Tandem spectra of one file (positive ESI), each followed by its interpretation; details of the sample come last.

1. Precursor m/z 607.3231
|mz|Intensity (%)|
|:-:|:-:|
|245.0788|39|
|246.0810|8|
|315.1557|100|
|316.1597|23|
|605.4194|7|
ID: Ion formula C34H48NaO8+; adduct and structure open. Class: Benzene and substituted derivatives. RT = 7.4 min.
Fragment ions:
  315.1557 C17H24NaO4+
  245.0788 C12H14NaO4+

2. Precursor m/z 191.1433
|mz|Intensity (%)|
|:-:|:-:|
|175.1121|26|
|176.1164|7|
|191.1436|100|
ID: Ion formula C13H19O+; adduct and structure open. RT = 7.5 min.
Fragment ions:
  191.1436 precursor
  175.1121 C12H15O+ (CH4 lost)

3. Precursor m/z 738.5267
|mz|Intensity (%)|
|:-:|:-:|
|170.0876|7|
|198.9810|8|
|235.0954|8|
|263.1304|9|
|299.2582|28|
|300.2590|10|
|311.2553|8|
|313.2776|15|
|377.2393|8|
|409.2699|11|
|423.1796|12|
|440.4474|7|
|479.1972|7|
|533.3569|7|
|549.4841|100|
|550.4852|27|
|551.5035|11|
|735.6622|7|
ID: Lipid: PG 32:1 (C38H73O10P, [M+NH4]+). RT = 10.7 min.
Fragment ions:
  551.5035 C35H67O4+
  440.4474 C28H58NO2+
  409.2699 C20H42O6P+
  313.2776 C22H35N+•
  299.2582 C18H35O3+
  235.0954 C13H15O4+

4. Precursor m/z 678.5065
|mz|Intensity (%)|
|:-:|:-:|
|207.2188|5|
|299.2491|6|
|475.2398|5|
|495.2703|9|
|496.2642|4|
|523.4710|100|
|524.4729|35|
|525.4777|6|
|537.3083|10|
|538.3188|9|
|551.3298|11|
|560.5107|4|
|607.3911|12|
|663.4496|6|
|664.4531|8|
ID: Ion formula C36H73NO8P+; adduct and structure open. Class: Glycerophospholipids. RT = 12.0 min.
Fragment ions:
  523.4710 C33H63O4+

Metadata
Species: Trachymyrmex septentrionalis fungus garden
Mass spectrometer: maXis
Study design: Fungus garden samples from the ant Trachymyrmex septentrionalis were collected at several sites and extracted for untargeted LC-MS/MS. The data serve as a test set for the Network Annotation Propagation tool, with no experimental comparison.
Method: C18 reversed phase, ESI, maXis Q-TOF
Extract: dichloromethane/methanol
Material: fungus garden
Project: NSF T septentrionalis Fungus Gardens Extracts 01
